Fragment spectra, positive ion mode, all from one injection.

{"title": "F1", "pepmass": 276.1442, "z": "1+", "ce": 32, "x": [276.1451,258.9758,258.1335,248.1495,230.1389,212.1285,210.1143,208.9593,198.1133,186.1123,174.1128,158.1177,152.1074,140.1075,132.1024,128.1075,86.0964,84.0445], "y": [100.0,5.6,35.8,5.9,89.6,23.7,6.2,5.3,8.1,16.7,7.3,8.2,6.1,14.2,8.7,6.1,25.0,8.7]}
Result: Composition C12H22NO6+; not identified further. Likely class: Carboxylic acids and derivatives. (p = 1.00). Retention 2.1 min.
Fragment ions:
- m/z 276.1451 precursor
- m/z 258.1335 C12H20NO5+ (H2O lost)
- m/z 248.1495 C11H22NO5+ (CO lost)
- m/z 230.1389 C11H20NO4+ (CH2O2 lost)
- m/z 212.1285 C11H18NO3+ (CH2O2 + H2O lost)
- m/z 198.1133 C10H16NO3+ (C2H6O3 lost)
- m/z 186.1123 C9H16NO3+ (C3H6O3 lost)
- m/z 174.1128 C8H16NO3+
- m/z 158.1177 C8H16NO2+
- m/z 152.1074 C9H14NO+
- m/z 140.1075 C8H14NO+
- m/z 132.1024 C6H14NO2+
- m/z 128.1075 C7H14NO+
- m/z 86.0964 C5H12N+
- m/z 84.0445 C4H6NO+

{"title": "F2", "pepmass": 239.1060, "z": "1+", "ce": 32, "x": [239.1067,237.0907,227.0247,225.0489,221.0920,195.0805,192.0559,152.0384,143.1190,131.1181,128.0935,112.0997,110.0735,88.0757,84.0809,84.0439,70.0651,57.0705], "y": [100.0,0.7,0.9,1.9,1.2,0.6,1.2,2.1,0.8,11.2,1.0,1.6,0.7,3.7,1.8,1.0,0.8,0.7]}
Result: Level 3: C8H18N2O4S | [M+H]+ | 4-(2-Hydroxyethyl)-1-piperazineethanesulfonic acid or isomer | O=S(=O)([O-])CCN1CC[NH+](CCO)CC1. Compound class: Organoheterocyclic compounds > Diazinanes. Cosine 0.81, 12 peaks. Retention 2.1 min.
Fragment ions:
- m/z 239.1067 precursor
- m/z 195.0805 C6H15N2O3S+ (C2H4O lost)
- m/z 152.0384 C4H10NO3S+ (C4H9NO lost)
- m/z 143.1190 C7H15N2O+ (CH4O3S lost)
- m/z 131.1181 C6H15N2O+
- m/z 88.0757 C4H10NO+
- m/z 84.0809 C5H10N+
- m/z 70.0651 C4H8N+

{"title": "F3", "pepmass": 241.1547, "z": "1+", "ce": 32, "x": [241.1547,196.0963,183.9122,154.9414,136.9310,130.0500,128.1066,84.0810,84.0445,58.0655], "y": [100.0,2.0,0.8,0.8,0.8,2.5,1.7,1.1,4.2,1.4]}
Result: Composition C12H21N2O3+; not identified further. (p = 0.98). Retention 2.1 min.
Fragment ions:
- m/z 241.1547 precursor
- m/z 196.0963 C10H14NO3+ (C2H7N lost)
- m/z 130.0500 C5H8NO3+
- m/z 128.1066 C7H14NO+
- m/z 84.0810 C5H10N+
- m/z 84.0445 C4H6NO+
- m/z 58.0655 C3H8N+

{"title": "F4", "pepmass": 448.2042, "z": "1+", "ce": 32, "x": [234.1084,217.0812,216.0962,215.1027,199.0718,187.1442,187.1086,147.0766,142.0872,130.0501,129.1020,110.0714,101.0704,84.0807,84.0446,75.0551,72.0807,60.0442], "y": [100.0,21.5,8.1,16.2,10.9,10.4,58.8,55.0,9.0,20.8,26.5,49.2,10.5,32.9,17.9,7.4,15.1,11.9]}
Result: Likely formula C17H29N5O9 ([M+H]+, ion C17H30N5O9+). Likely class: Polypeptides. (p = 0.98). Retention 2.1 min.
Fragment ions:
- m/z 234.1084 C8H16N3O5+
- m/z 217.0812 C8H13N2O5+
- m/z 215.1027 C9H15N2O4+
- m/z 199.0718 C8H11N2O4+
- m/z 187.1442 C9H19N2O2+
- m/z 187.1086 C8H15N2O3+
- m/z 147.0766 C5H11N2O3+
- m/z 142.0872 C7H12NO2+
- m/z 130.0501 C5H8NO3+
- m/z 129.1020 C6H13N2O+
- m/z 110.0714 C5H8N3+
- m/z 101.0704 C4H9N2O+
- m/z 84.0807 C5H10N+
- m/z 84.0446 C4H6NO+
- m/z 75.0551 C2H7N2O+
- m/z 72.0807 C4H10N+
- m/z 60.0442 C2H6NO+
Candidates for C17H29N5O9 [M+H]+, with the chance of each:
- CC(C)C(NC(=O)C(N)CC(=O)O)C(=O)NC(CO)C(=O)NC(CCC(N)=O)C(=O)O (in silico) 0.15
- none of these 0.85

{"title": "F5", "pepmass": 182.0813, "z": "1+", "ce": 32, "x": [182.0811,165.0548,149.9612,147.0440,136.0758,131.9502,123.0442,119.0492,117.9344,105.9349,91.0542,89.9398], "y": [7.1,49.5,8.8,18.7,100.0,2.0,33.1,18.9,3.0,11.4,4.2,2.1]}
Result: [M+H]+, C9H11NO3, NC(Cc1ccc(O)cc1)C(=O)O, Tyrosine [level 2]. Compound class: Organic acids and derivatives / Carboxylic acids and derivatives. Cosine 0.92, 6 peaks. Retention 2.1 min.
Fragment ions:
- m/z 182.0811 precursor
- m/z 165.0548 C9H9O3+ (NH3 lost)
- m/z 147.0440 C9H7O2+ (H2O + NH3 lost)
- m/z 136.0758 C8H10NO+ (CH2O2 lost)
- m/z 123.0442 C7H7O2+ (C2H5NO lost)
- m/z 119.0492 C8H7O+ (CH5NO2 lost)
- m/z 91.0542 C7H7+ (C2H5NO3 lost)

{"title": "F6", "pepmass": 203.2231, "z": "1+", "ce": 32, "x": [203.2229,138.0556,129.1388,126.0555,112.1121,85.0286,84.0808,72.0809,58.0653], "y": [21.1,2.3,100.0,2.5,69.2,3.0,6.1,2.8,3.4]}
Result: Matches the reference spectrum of Spermine. Formula C10H26N4, ion [M+H]+, structure C(CCCNCCCN)NCCCN. (Organonitrogen compounds). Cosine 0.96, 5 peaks. Retention 2.1 min.
Fragment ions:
- m/z 203.2229 precursor
- m/z 129.1388 C7H17N2+ (piece *CCCCNCCCN)
- m/z 84.0808 C5H10N+
- m/z 72.0809 C4H10N+
- m/z 58.0653 C3H8N+

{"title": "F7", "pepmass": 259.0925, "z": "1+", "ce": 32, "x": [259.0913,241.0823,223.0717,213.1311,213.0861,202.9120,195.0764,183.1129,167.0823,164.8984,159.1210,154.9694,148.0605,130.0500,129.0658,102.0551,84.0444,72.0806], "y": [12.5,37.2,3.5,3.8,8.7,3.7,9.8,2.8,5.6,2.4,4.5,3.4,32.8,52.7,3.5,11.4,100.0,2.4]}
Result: Composition C10H15N2O6+; not identified further. Likely class: Carboxylic acids and derivatives. (p = 1.00). Retention 2.1 min.
Fragment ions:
- m/z 259.0913 precursor
- m/z 241.0823 C10H13N2O5+ (H2O lost)
- m/z 195.0764 C9H11N2O3+ (CH2O2 + H2O lost)
- m/z 167.0823 C8H11N2O2+ (C2H4O4 lost)
- m/z 148.0605 C5H10NO4+
- m/z 130.0500 C5H8NO3+
- m/z 102.0551 C4H8NO2+
- m/z 84.0444 C4H6NO+

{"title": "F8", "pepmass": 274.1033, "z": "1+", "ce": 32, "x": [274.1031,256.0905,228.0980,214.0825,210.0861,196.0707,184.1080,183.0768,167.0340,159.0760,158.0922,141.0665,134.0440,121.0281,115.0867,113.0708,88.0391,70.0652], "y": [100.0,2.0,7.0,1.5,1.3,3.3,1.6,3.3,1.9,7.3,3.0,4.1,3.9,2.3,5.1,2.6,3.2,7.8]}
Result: Composition C10H16N3O6+; not identified further. (p = 0.98). Retention 2.1 min.
Fragment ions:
- m/z 274.1031 precursor
- m/z 228.0980 C9H14N3O4+ (CH2O2 lost)
- m/z 214.0825 C8H12N3O4+ (C2H4O2 lost)
- m/z 184.1080 C8H14N3O2+ (C2H2O4 lost)
- m/z 183.0768 C8H11N2O3+ (C2H5NO3 lost)
- m/z 167.0340 C8H7O4+
- m/z 159.0760 C6H11N2O3+
- m/z 158.0922 C6H12N3O2+
- m/z 141.0665 C6H9N2O2+
- m/z 134.0440 C4H8NO4+
- m/z 121.0281 C7H5O2+
- m/z 115.0867 C5H11N2O+
- m/z 113.0708 C5H9N2O+
- m/z 88.0391 C3H6NO2+
- m/z 70.0652 C4H8N+

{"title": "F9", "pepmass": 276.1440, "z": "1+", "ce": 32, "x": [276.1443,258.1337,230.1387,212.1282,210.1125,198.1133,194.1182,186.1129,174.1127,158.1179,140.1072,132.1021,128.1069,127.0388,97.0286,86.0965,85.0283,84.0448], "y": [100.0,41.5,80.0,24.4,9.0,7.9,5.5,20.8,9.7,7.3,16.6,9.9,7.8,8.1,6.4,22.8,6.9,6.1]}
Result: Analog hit: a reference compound | CC(C)CC(NC(C=O)C(O)C(O)C(O)CO)C(=O)O | [M+H]+ | delta -18.0106 | -H2O. Ion formula C12H22NO6+. Reads as water lost: an anhydro form, or an in-source dehydration ion of the same compound. The formula is firmer than the structure. Retention 2.1 min.
Fragment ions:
- m/z 276.1443 precursor
- m/z 258.1337 C12H20NO5+ (H2O lost)
- m/z 230.1387 C11H20NO4+ (CH2O2 lost)
- m/z 212.1282 C11H18NO3+ (CH2O2 + H2O lost)
- m/z 210.1125 C11H16NO3+ (CH6O3 lost)
- m/z 198.1133 C10H16NO3+ (C2H6O3 lost)
- m/z 194.1182 C11H16NO2+ (CH6O4 lost)
- m/z 186.1129 C9H16NO3+ (C3H6O3 lost)
- m/z 174.1127 C8H16NO3+
- m/z 158.1179 C8H16NO2+
- m/z 140.1072 C8H14NO+
- m/z 132.1021 C6H14NO2+
- m/z 128.1069 C7H14NO+
- m/z 127.0388 C6H7O3+
- m/z 97.0286 C5H5O2+
- m/z 86.0965 C5H12N+
- m/z 85.0283 C4H5O2+
- m/z 84.0448 C4H6NO+

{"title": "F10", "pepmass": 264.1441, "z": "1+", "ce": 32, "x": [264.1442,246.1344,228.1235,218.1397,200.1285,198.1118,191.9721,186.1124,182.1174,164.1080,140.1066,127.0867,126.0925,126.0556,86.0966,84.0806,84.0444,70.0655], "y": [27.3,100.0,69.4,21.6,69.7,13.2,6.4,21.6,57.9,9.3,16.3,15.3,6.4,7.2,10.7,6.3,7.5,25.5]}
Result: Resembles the [M+H]+ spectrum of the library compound (CC(C)CC(NC(C=O)C(O)C(O)C(O)CO)C(=O)O, m/z 294.1547); the precursor differs by -CH2O. That gives C11H21NO6 ([M+H]+). The link is tentative. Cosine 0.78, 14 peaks. Retention 2.1 min.
Fragment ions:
- m/z 264.1442 precursor
- m/z 246.1344 C11H20NO5+ (H2O lost)
- m/z 228.1235 C11H18NO4+ (2 H2O lost)
- m/z 218.1397 C10H20NO4+ (CH2O2 lost)
- m/z 200.1285 C10H18NO3+ (CH2O2 + H2O lost)
- m/z 198.1118 C10H16NO3+ (CH6O3 lost)
- m/z 186.1124 C9H16NO3+ (C2H6O3 lost)
- m/z 182.1174 C10H16NO2+ (CH6O4 lost)
- m/z 164.1080 C10H14NO+
- m/z 140.1066 C8H14NO+
- m/z 126.0556 C6H8NO2+
- m/z 86.0966 C5H12N+
- m/z 84.0444 C4H6NO+

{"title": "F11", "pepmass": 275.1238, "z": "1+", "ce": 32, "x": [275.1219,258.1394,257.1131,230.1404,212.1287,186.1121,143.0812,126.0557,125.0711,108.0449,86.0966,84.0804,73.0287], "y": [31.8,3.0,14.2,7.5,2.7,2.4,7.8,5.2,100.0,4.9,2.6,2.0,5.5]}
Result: Likely formula C11H18N2O6 ([M+H]+, ion C11H19N2O6+). (p = 0.98). Retention 2.1 min.
Fragment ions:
- m/z 275.1219 precursor
- m/z 257.1131 C11H17N2O5+ (H2O lost)
- m/z 143.0812 C6H11N2O2+
- m/z 126.0557 C6H8NO2+
- m/z 125.0711 C6H9N2O+
- m/z 108.0449 C6H6NO+
- m/z 73.0287 C3H5O2+

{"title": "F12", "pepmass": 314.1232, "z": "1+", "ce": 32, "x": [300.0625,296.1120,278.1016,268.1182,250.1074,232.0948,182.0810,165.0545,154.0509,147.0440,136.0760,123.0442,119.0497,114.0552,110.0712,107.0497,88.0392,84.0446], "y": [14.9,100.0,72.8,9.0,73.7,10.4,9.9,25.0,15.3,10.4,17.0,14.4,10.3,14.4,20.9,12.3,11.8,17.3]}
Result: Likely formula C14H19NO7 ([M+H]+, ion C14H20NO7+). Likely class: Carboxylic acids and derivatives. (p = 0.99). Retention 2.1 min.
Fragment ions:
- m/z 296.1120 C14H18NO6+ (H2O lost)
- m/z 278.1016 C14H16NO5+ (2 H2O lost)
- m/z 268.1182 C13H18NO5+ (CH2O2 lost)
- m/z 250.1074 C13H16NO4+ (CH2O2 + H2O lost)
- m/z 182.0810 C9H12NO3+
- m/z 165.0545 C9H9O3+
- m/z 154.0509 C7H8NO3+
- m/z 147.0440 C9H7O2+
- m/z 136.0760 C8H10NO+
- m/z 123.0442 C7H7O2+
- m/z 119.0497 C8H7O+
- m/z 114.0552 C5H8NO2+
- m/z 107.0497 C7H7O+
- m/z 88.0392 C3H6NO2+
- m/z 84.0446 C4H6NO+

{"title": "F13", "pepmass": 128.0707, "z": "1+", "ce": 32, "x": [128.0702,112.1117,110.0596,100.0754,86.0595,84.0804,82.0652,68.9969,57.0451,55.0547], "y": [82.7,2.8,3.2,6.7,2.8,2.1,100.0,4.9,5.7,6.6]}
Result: Composition C6H10NO2+; not identified further. (p = 1.00). Retention 2.2 min.
Fragment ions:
- m/z 128.0702 precursor
- m/z 100.0754 C5H10NO+ (CO lost)
- m/z 82.0652 C5H8N+ (CH2O2 lost)
- m/z 68.9969 C3HO2+ (C3H9N lost)
- m/z 55.0547 C4H7+ (C2H3NO2 lost)
Candidates, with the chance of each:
- O=C(O)C1=NCCCC1 as [M+H]+ 0.26
- Isoguvacine, O=C(O)C1=CCNCC1 as [M+H]+ 0.07
- O=C(O)C1CCC(O)CN1 as [M+H-H2O]+ 0.04
- 4-Methylene-proline, C=C1CNC(C(=O)O)C1 as [M+H]+ 0.04
- none of these 0.59

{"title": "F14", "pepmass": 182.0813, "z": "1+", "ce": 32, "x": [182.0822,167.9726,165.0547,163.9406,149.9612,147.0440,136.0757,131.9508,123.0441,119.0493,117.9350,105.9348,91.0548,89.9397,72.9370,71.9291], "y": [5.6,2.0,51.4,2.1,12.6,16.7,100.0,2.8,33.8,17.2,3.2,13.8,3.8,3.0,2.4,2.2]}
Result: Level 2: Tyrosine | C9H11NO3 | [M+H]+ | c1(CC(N)C(=O)O)ccc(O)cc1. Belongs to Carboxylic acids and derivatives. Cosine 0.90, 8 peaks. Retention 2.2 min.
Fragment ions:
- m/z 182.0822 precursor
- m/z 165.0547 C9H9O3+ (NH3 lost)
- m/z 147.0440 C9H7O2+ (H2O + NH3 lost)
- m/z 136.0757 C8H10NO+ (CH2O2 lost)
- m/z 123.0441 C7H7O2+ (C2H5NO lost)
- m/z 119.0493 C8H7O+ (CH5NO2 lost)
- m/z 91.0548 C7H7+ (C2H5NO3 lost)

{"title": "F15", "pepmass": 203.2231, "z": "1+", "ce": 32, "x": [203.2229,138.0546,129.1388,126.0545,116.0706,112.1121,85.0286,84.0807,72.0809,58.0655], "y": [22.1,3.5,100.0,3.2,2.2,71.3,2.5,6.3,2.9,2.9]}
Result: [M+H]+, C10H26N4, NCCCNCCCCNCCCN, Spermine [level 2]. Compound class: Organonitrogen compounds. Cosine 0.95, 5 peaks. Retention 2.2 min.
Fragment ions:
- m/z 203.2229 precursor
- m/z 129.1388 C7H17N2+ (piece *CCCCNCCCN)
- m/z 84.0807 C5H10N+
- m/z 72.0809 C4H10N+
- m/z 58.0655 C3H8N+

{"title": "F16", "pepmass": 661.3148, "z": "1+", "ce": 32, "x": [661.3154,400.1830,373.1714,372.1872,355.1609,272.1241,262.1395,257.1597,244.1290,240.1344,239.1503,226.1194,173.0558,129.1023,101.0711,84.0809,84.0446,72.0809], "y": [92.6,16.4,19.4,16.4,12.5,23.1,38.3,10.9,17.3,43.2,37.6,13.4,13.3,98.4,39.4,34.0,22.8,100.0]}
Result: Likely formula C26H44N8O12 ([M+H]+, ion C26H45N8O12+). Likely class: Carboxylic acids and derivatives. (p = 0.98). Retention 2.2 min.
Fragment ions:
- m/z 661.3154 precursor
- m/z 272.1241 C11H18N3O5+
- m/z 262.1395 C10H20N3O5+
- m/z 257.1597 C9H19N7O2+•
- m/z 244.1290 C10H18N3O4+
- m/z 240.1344 C11H18N3O3+
- m/z 239.1503 C11H19N4O2+
- m/z 226.1194 C10H16N3O3+
- m/z 173.0558 C6H9N2O4+
- m/z 129.1023 C6H13N2O+
- m/z 101.0711 C4H9N2O+
- m/z 84.0809 C5H10N+
- m/z 84.0446 C4H6NO+
- m/z 72.0809 C4H10N+
Candidates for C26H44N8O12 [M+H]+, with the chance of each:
- CC(C)C(NC(=O)CNC(=O)C(N)CC(=O)O)C(=O)NC(CCC(N)=O)C(=O)NC(CCCCN)C(=O)NC(CC(=O)O)C(=O)O (in silico) 0.11
- none of these 0.89

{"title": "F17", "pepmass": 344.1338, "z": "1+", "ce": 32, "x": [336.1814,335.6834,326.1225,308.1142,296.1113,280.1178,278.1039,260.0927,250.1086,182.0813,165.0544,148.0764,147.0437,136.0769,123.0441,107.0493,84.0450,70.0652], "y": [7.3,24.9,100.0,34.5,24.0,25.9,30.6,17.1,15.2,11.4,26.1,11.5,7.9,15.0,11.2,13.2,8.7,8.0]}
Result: Likely formula C15H21NO8 ([M+H]+, ion C15H22NO8+). Likely class: Carboxylic acids and derivatives. (p = 0.97). Retention 2.2 min.
Fragment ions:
- m/z 326.1225 C15H20NO7+ (H2O lost)
- m/z 308.1142 C15H18NO6+ (2 H2O lost)
- m/z 280.1178 C14H18NO5+ (CH2O2 + H2O lost)
- m/z 260.0927 C14H14NO4+ (CH8O4 lost)
- m/z 250.1086 C13H16NO4+ (C2H6O4 lost)
- m/z 182.0813 C9H12NO3+
- m/z 165.0544 C9H9O3+
- m/z 148.0764 C9H10NO+
- m/z 147.0437 C9H7O2+
- m/z 123.0441 C7H7O2+
- m/z 107.0493 C7H7O+
- m/z 84.0450 C4H6NO+
- m/z 70.0652 C4H8N+
Candidates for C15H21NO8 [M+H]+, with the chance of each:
- N-(1-deoxy-fructopyranos-1-yl)-tyrosine betaine, O=C(O)C(Cc1ccc(O)cc1)NCC1(O)OCC(O)C(O)C1O 0.08
- O=CC(NC(Cc1ccc(O)cc1)C(=O)O)C(O)C(O)C(O)CO (in silico) 0.05
- O=C(O)C(Cc1ccc(O)cc1)NCC(=O)C(O)C(O)C(O)CO 0.03
- none of these 0.84

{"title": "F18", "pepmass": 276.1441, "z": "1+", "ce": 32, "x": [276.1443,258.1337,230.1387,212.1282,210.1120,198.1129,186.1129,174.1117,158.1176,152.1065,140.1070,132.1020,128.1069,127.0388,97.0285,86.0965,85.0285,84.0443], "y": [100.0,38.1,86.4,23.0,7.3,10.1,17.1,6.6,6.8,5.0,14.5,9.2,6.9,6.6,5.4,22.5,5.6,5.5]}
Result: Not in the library, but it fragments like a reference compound (CC(C)CC(NC(C=O)C(O)C(O)C(O)CO)C(=O)O) offset by -18.0106 = -H2O. That gives C12H22NO6+. Probably water lost: an anhydro form, or an in-source dehydration ion of the same compound; the site is not known. The formula is firmer than the structure. Retention 2.2 min.
Fragment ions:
- m/z 276.1443 precursor
- m/z 258.1337 C12H20NO5+ (H2O lost)
- m/z 230.1387 C11H20NO4+ (CH2O2 lost)
- m/z 212.1282 C11H18NO3+ (CH2O2 + H2O lost)
- m/z 210.1120 C11H16NO3+ (CH6O3 lost)
- m/z 198.1129 C10H16NO3+ (C2H6O3 lost)
- m/z 186.1129 C9H16NO3+ (C3H6O3 lost)
- m/z 174.1117 C8H16NO3+
- m/z 158.1176 C8H16NO2+
- m/z 152.1065 C9H14NO+
- m/z 140.1070 C8H14NO+
- m/z 132.1020 C6H14NO2+
- m/z 128.1069 C7H14NO+
- m/z 127.0388 C6H7O3+
- m/z 97.0285 C5H5O2+
- m/z 86.0965 C5H12N+
- m/z 85.0285 C4H5O2+
- m/z 84.0443 C4H6NO+

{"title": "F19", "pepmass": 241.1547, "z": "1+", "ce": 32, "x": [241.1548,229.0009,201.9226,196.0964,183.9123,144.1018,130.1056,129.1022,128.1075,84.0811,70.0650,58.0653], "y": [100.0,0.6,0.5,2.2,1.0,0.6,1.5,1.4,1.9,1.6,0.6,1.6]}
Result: Tentative composition C12H21N2O3+. (p = 0.86). Retention 2.2 min.
Fragment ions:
- m/z 241.1548 precursor
- m/z 196.0964 C10H14NO3+ (C2H7N lost)
- m/z 144.1018 C7H14NO2+ (C5H7NO lost)
- m/z 129.1022 C6H13N2O+
- m/z 128.1075 C7H14NO+
- m/z 84.0811 C5H10N+
- m/z 70.0650 C4H8N+
- m/z 58.0653 C3H8N+

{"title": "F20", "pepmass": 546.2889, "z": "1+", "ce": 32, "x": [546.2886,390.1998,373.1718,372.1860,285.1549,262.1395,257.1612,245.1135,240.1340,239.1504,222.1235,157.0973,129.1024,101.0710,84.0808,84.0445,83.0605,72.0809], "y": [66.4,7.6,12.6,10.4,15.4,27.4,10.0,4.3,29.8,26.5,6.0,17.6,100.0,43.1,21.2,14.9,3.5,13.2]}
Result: Likely formula C22H39N7O9 ([M+H]+, ion C22H40N7O9+). Likely class: Carboxylic acids and derivatives. (p = 0.99). Retention 2.2 min.
Fragment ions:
- m/z 546.2886 precursor
- m/z 373.1718 C15H25N4O7+
- m/z 285.1549 C11H25O8+
- m/z 262.1395 C10H20N3O5+
- m/z 257.1612 C11H21N4O3+
- m/z 245.1135 C10H17N2O5+
- m/z 240.1340 C11H18N3O3+
- m/z 239.1504 C11H19N4O2+
- m/z 222.1235 C11H16N3O2+
- m/z 157.0973 C7H13N2O2+
- m/z 129.1024 C6H13N2O+
- m/z 101.0710 C4H9N2O+
- m/z 84.0808 C5H10N+
- m/z 84.0445 C4H6NO+
- m/z 72.0809 C4H10N+
Candidates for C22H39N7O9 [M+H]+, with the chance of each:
- CC(C)C(NC(=O)CN)C(=O)NC(CCC(N)=O)C(=O)NC(CCCCN)C(=O)NC(CC(=O)O)C(=O)O (in silico) 0.12
- none of these 0.88

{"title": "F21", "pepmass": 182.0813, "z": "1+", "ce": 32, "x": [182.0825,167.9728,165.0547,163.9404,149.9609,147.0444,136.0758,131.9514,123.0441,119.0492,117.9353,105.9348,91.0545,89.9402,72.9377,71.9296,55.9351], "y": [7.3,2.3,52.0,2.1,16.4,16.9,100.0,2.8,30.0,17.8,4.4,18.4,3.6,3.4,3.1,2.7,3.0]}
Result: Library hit: Tyrosine; C9H11NO3; [M+H]+; NC(Cc1ccc(O)cc1)C(=O)O. Class: Organic acids and derivatives > Carboxylic acids and derivatives. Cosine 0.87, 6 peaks. Retention 2.2 min.
Fragment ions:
- m/z 182.0825 precursor
- m/z 165.0547 C9H9O3+ (NH3 lost)
- m/z 147.0444 C9H7O2+ (H2O + NH3 lost)
- m/z 136.0758 C8H10NO+ (CH2O2 lost)
- m/z 123.0441 C7H7O2+ (C2H5NO lost)
- m/z 119.0492 C8H7O+ (CH5NO2 lost)
- m/z 91.0545 C7H7+ (C2H5NO3 lost)

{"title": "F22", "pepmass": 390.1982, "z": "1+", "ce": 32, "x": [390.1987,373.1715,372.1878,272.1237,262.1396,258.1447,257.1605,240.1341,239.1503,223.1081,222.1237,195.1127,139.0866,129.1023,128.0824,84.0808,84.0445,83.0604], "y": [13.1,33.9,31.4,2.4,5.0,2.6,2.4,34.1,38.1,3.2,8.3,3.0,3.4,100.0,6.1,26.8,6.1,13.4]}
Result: Likely formula C15H27N5O7 ([M+H]+, ion C15H28N5O7+). Likely class: Polypeptides. (p = 1.00). Retention 2.3 min.
Fragment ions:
- m/z 390.1987 precursor
- m/z 373.1715 C15H25N4O7+ (NH3 lost)
- m/z 372.1878 C15H26N5O6+ (H2O lost)
- m/z 262.1396 C10H20N3O5+
- m/z 240.1341 C11H18N3O3+
- m/z 239.1503 C11H19N4O2+
- m/z 222.1237 C11H16N3O2+
- m/z 129.1023 C6H13N2O+
- m/z 128.0824 C5H10N3O+
- m/z 84.0808 C5H10N+
- m/z 84.0445 C4H6NO+
- m/z 83.0604 C4H7N2+
Candidates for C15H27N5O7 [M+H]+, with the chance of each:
- Gln-Lys-Asp, NCCCCC(NC(=O)C(N)CCC(N)=O)C(=O)NC(CC(=O)O)C(=O)O 0.48
- none of these 0.52

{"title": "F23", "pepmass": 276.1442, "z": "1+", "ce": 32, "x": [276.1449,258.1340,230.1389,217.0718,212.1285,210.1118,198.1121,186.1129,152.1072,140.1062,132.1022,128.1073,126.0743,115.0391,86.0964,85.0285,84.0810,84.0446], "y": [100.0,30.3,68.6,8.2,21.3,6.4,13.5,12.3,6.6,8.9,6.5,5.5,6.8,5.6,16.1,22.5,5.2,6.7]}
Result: Composition C12H22NO6+; not identified further. Likely class: Carboxylic acids and derivatives. (p = 1.00). Retention 2.3 min.
Fragment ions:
- m/z 276.1449 precursor
- m/z 258.1340 C12H20NO5+ (H2O lost)
- m/z 230.1389 C11H20NO4+ (CH2O2 lost)
- m/z 217.0718 C9H13O6+ (C3H9N lost)
- m/z 212.1285 C11H18NO3+ (CH2O2 + H2O lost)
- m/z 210.1118 C11H16NO3+ (CH6O3 lost)
- m/z 198.1121 C10H16NO3+ (C2H6O3 lost)
- m/z 186.1129 C9H16NO3+ (C3H6O3 lost)
- m/z 152.1072 C9H14NO+
- m/z 140.1062 C8H14NO+
- m/z 132.1022 C6H14NO2+
- m/z 128.1073 C7H14NO+
- m/z 115.0391 C5H7O3+
- m/z 86.0964 C5H12N+
- m/z 85.0285 C4H5O2+
- m/z 84.0810 C5H10N+
- m/z 84.0446 C4H6NO+

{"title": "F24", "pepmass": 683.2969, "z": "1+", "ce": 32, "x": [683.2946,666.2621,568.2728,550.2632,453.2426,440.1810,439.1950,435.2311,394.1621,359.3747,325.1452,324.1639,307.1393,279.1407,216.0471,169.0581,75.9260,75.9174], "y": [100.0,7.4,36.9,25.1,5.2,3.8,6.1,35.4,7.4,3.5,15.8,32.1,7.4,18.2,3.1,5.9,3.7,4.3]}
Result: Likely formula C26H44N8O12 ([M+Na]+, ion C26H44N8NaO12+). Likely class: Carboxylic acids and derivatives. (p = 0.97). Retention 2.3 min.
Fragment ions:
- m/z 683.2946 precursor
- m/z 568.2728 C24H38N7O9+
- m/z 550.2632 C24H36N7O8+
- m/z 279.1407 C8H19N6O5+

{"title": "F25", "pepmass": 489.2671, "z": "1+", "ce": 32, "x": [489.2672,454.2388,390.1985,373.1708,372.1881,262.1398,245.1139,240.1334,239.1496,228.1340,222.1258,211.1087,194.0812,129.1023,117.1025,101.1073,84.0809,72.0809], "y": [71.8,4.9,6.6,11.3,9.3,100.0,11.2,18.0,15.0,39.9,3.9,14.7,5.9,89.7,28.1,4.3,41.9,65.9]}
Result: Likely formula C20H36N6O8 ([M+H]+, ion C20H37N6O8+). Likely class: Carboxylic acids and derivatives. (p = 1.00). Retention 2.3 min.
Fragment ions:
- m/z 489.2672 precursor
- m/z 390.1985 C15H28N5O7+ (C5H9NO lost)
- m/z 373.1708 C15H25N4O7+
- m/z 372.1881 C15H26N5O6+
- m/z 262.1398 C10H20N3O5+
- m/z 240.1334 C9H16N6O2+•
- m/z 228.1340 C10H18N3O3+
- m/z 211.1087 C10H15N2O3+
- m/z 194.0812 C10H12NO3+
- m/z 129.1023 C6H13N2O+
- m/z 117.1025 C5H13N2O+
- m/z 101.1073 C5H13N2+
- m/z 84.0809 C5H10N+
- m/z 72.0809 C4H10N+
Candidates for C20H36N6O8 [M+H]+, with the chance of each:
- CC(C)C(N)C(=O)NC(CCC(N)=O)C(=O)NC(CCCCN)C(=O)NC(CC(=O)O)C(=O)O (in silico) 0.17
- none of these 0.83

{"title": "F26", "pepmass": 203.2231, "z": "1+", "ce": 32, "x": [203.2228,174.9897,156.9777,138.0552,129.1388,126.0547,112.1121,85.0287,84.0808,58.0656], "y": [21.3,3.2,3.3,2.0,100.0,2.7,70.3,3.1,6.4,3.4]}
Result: Putatively Spermine (C10H26N4, [M+H]+): NCCCNCCCCNCCCN. Belongs to Organic nitrogen compounds / Organonitrogen compounds. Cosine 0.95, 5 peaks. Retention 2.3 min.
Fragment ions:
- m/z 203.2228 precursor
- m/z 129.1388 C7H17N2+ (piece *CCCCNCCCN)
- m/z 84.0808 C5H10N+
- m/z 58.0656 C3H8N+

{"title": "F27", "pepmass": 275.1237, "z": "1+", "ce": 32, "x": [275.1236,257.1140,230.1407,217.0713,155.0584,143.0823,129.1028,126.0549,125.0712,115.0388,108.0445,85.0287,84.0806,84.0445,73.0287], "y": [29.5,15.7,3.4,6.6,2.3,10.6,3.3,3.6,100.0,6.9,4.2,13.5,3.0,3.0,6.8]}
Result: Likely formula C11H18N2O6 ([M+H]+, ion C11H19N2O6+). (p = 0.83). Retention 2.3 min.
Fragment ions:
- m/z 275.1236 precursor
- m/z 257.1140 C11H17N2O5+ (H2O lost)
- m/z 217.0713 C9H13O6+ (C2H6N2 lost)
- m/z 143.0823 C6H11N2O2+
- m/z 125.0712 C6H9N2O+
- m/z 115.0388 C5H7O3+
- m/z 108.0445 C6H6NO+
- m/z 85.0287 C4H5O2+
- m/z 73.0287 C3H5O2+

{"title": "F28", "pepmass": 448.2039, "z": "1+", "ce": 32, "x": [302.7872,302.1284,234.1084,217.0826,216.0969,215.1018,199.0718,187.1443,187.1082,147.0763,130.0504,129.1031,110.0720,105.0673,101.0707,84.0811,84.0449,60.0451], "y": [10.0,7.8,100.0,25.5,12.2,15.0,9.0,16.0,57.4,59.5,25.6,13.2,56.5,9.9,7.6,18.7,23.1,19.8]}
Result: Likely formula C17H29N5O9 ([M+H]+, ion C17H30N5O9+). Likely class: Polypeptides. (p = 0.97). Retention 2.3 min.
Fragment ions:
- m/z 234.1084 C8H16N3O5+
- m/z 217.0826 C8H13N2O5+
- m/z 199.0718 C8H11N2O4+
- m/z 187.1443 C9H19N2O2+
- m/z 187.1082 C8H15N2O3+
- m/z 147.0763 C5H11N2O3+
- m/z 130.0504 C5H8NO3+
- m/z 129.1031 C6H13N2O+
- m/z 110.0720 C5H8N3+
- m/z 101.0707 C4H9N2O+
- m/z 84.0811 C5H10N+
- m/z 84.0449 C4H6NO+
- m/z 60.0451 C2H6NO+
Candidates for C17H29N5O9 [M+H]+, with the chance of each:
- CC(C)C(NC(=O)C(N)CC(=O)O)C(=O)NC(CO)C(=O)NC(CCC(N)=O)C(=O)O (in silico) 0.15
- none of these 0.85

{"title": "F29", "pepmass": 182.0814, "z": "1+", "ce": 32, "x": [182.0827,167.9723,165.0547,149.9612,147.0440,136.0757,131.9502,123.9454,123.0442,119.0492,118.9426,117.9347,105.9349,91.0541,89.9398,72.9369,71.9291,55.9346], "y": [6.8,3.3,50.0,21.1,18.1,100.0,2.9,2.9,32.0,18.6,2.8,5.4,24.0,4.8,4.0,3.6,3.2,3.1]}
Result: [M+H]+ of C9H11NO3: Tyrosine, NC(Cc1ccc(O)cc1)C(=O)O. Likely class: Carboxylic acids and derivatives. (p = 1.00). Retention 2.3 min.
Fragment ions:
- m/z 182.0827 precursor
- m/z 165.0547 C9H9O3+ (NH3 lost)
- m/z 147.0440 C9H7O2+ (H2O + NH3 lost)
- m/z 136.0757 C8H10NO+ tyrosine immonium
- m/z 123.0442 C7H7O2+ (C2H5NO lost)
- m/z 119.0492 C8H7O+ (CH5NO2 lost)
- m/z 91.0541 C7H7+ benzyl/tropylium
Candidates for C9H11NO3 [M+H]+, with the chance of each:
- Tyrosine, NC(Cc1ccc(O)cc1)C(=O)O 1.00
- none of these 0.00

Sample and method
Organism: Homo sapiens
MS platform: Thermo Q Exactive HF-X Orbitrap
Birth outcome: Not-live birth
Material: seminal plasma
Clinical group: normal semen quality
Sample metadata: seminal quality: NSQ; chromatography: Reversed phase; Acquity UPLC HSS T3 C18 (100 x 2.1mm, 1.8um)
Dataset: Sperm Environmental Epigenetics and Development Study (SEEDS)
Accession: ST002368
